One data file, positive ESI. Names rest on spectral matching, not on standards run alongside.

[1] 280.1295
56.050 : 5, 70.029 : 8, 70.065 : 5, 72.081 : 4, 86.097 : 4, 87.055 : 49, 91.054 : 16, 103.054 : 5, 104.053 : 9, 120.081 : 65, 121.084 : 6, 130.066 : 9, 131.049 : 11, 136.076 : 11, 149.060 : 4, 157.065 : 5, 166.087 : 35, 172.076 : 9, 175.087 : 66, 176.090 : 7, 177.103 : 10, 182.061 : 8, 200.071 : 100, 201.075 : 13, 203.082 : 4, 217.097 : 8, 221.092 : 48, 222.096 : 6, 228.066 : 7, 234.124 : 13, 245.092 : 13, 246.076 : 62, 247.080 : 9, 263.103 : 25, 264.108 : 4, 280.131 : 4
Putatively asparaginyl-phenylalanine (C13H17N3O4, [M+H]+): NC(=O)CC(N)C(=O)NC(Cc1ccccc1)C(=O)O. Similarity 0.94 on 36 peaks. Observed at 50 s.
Peaks:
70.029 C3H4NO+
70.065 C4H8N+
72.081 C4H10N+
86.097 C5H12N+
87.055 C3H7N2O+
91.054 C7H7+ benzyl/tropylium
103.054 C8H7+
120.081 C8H10N+ phenylalanine immonium
130.066 C9H8N+
131.049 C9H7O+
149.060 C9H9O2+ (piece *C(Cc1ccccc1)C(=O)O)
157.065 C11H9O+
166.087 C9H12NO2+ (piece *NC(Cc1ccccc1)C(=O)O)
172.076 C11H10NO+
175.087 C10H11N2O+
177.103 C10H13N2O+
182.061 C12H8NO+ (loss of CH10N2O3)
200.071 C12H10NO2+ (loss of CH8N2O2)
217.097 C12H13N2O2+ (loss of CH5NO2)
221.092 C11H13N2O3+ (piece *C(N)C(=O)NC(Cc1ccccc1)C(=O)O)
234.124 C12H16N3O2+ (loss of CH2O2)
245.092 C13H13N2O3+ (loss of H2O + NH3)
263.103 C13H15N2O4+ (loss of NH3)
280.131 precursor

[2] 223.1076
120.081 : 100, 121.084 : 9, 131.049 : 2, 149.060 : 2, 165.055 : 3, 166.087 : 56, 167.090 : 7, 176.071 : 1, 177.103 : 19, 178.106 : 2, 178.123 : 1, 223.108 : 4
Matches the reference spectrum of Glycyl-L-phenylalanine. Formula C11H14N2O3, ion [M+H]+, structure NCC(=O)NC(Cc1ccccc1)C(=O)O. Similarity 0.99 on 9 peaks. Observed at 51 s.
Peaks:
120.081 C8H10N+ phenylalanine immonium
131.049 C9H7O+ (loss of C2H8N2O2)
149.060 C9H9O2+ (piece *C(Cc1ccccc1)C(=O)O)
165.055 C9H9O3+ (loss of C2H6N2)
166.087 C9H12NO2+ (piece *NC(Cc1ccccc1)C(=O)O)
177.103 C10H13N2O+ (loss of CH2O2)
223.108 precursor

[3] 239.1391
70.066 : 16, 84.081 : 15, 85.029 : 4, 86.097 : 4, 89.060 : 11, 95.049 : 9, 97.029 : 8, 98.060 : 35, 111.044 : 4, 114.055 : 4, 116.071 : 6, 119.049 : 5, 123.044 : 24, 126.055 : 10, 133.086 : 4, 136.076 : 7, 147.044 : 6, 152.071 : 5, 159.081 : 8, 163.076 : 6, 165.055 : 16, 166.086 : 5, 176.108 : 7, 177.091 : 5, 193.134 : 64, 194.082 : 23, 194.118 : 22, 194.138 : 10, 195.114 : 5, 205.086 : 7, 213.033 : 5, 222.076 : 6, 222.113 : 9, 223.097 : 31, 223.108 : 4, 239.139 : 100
The ion is C12H19N2O3+. Class: Carboxylic acids and derivatives. Confidence 0.99. Observed at 51 s.
Peaks:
70.066 C4H8N+
84.081 C5H10N+
85.029 C4H5O2+
86.097 C5H12N+
95.049 C6H7O+
97.029 C5H5O2+
98.060 C5H8NO+
111.044 C6H7O2+
114.055 C5H8NO2+
116.071 C5H10NO2+
119.049 C8H7O+
123.044 C7H7O2+
126.055 C6H8NO2+
136.076 C8H10NO+
147.044 C9H7O2+ (loss of C3H12N2O)
152.071 C8H10NO2+ (loss of C4H9NO)
159.081 C11H11O+ (loss of CH8N2O2)
163.076 C10H11O2+ (loss of C2H8N2O)
165.055 C9H9O3+ (loss of C3H10N2)
166.086 C9H12NO2+ (loss of C3H7NO)
176.108 C11H14NO+ (loss of CH5NO2)
177.091 C11H13O2+ (loss of CH6N2O)
193.134 C11H17N2O+ (loss of CH2O2)
194.082 C10H12NO3+ (loss of C2H7N)
194.118 C11H16NO2+ (loss of CH3NO)
195.114 C10H15N2O2+ (loss of C2H4O)
222.113 C12H16NO3+ (loss of NH3)
223.108 C11H15N2O3+ (loss of CH4)
239.139 precursor

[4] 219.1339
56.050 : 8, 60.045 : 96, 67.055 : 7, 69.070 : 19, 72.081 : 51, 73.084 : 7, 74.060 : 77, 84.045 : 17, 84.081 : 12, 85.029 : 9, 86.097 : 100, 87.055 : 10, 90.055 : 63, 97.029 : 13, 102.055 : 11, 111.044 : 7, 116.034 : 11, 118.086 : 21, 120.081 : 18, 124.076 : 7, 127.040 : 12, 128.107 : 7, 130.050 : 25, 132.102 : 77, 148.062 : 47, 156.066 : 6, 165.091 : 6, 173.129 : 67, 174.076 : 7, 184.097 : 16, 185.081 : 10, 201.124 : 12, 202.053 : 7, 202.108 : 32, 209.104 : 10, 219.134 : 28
Likely formula C9H18N2O4 ([M+H]+, ion C9H19N2O4+). Confidence 0.96. Observed at 48 s.
Peaks:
56.050 C3H6N+
60.045 C2H6NO+
67.055 C5H7+
69.070 C5H9+
72.081 C4H10N+
74.060 C3H8NO+
84.045 C4H6NO+
84.081 C5H10N+
85.029 C4H5O2+
86.097 C5H12N+
87.055 C3H7N2O+
90.055 C3H8NO2+
97.029 C5H5O2+
102.055 C4H8NO2+
111.044 C6H7O2+
116.034 C4H6NO3+
118.086 C5H12NO2+
120.081 C8H10N+ (loss of CH9NO4)
124.076 C7H10NO+ (loss of C2H9NO3)
127.040 C6H7O3+ (loss of C3H12N2O)
128.107 C7H14NO+ (loss of C2H5NO3)
130.050 C5H8NO3+ (loss of C4H11NO)
132.102 C6H14NO2+ (loss of C3H5NO2)
156.066 C7H10NO3+ (loss of C2H9NO)
173.129 C8H17N2O2+ (loss of CH2O2)
174.076 C7H12NO4+ (loss of C2H7N)
184.097 C9H14NO3+ (loss of H2O + NH3)
201.124 C9H17N2O3+ (loss of H2O)
202.108 C9H16NO4+ (loss of NH3)
219.134 precursor

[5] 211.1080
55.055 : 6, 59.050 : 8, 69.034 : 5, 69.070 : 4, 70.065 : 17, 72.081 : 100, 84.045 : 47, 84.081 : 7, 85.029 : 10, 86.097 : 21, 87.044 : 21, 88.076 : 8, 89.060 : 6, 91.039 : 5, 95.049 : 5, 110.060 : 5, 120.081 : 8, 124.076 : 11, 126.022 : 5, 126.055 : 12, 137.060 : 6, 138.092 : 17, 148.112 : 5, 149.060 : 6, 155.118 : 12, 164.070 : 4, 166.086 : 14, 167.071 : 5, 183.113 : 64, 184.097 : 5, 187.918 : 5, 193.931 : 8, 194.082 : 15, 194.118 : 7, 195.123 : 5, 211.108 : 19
The ion is C10H15N2O3+. Class: Carboxylic acids and derivatives. Confidence 1.00. Observed at 50 s.
Peaks:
55.055 C4H7+
59.050 C3H7O+
69.034 C4H5O+
69.070 C5H9+
70.065 C4H8N+
72.081 C4H10N+
84.045 C4H6NO+
84.081 C5H10N+
85.029 C4H5O2+
86.097 C5H12N+
87.044 C4H7O2+
88.076 C4H10NO+
89.060 C4H9O2+
91.039 C3H7O3+
95.049 C6H7O+
110.060 C6H8NO+
120.081 C8H10N+ (loss of C2H5NO3)
124.076 C7H10NO+ (loss of C3H5NO2)
126.055 C6H8NO2+ (loss of C4H7NO)
137.060 C8H9O2+ (loss of C2H6N2O)
138.092 C8H12NO+ (loss of C2H3NO2)
149.060 C9H9O2+ (loss of CH6N2O)
155.118 C8H15N2O+ (loss of C2O2)
164.070 C9H10NO2+ (loss of CH5NO)
166.086 C9H12NO2+ (loss of CH3NO)
167.071 C9H11O3+ (loss of CH4N2)
183.113 C9H15N2O2+ (loss of CO)
184.097 C9H14NO3+ (loss of HCN)
194.082 C10H12NO3+ (loss of NH3)
211.108 precursor

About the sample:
Sample origin: Homo sapiens
MS platform: Q Exactive
Study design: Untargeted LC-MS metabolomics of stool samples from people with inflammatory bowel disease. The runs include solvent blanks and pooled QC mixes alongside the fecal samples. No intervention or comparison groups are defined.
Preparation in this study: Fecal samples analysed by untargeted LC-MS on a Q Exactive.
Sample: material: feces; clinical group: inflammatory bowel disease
Dataset: IBD Stool Samples Metabolomics
Tags: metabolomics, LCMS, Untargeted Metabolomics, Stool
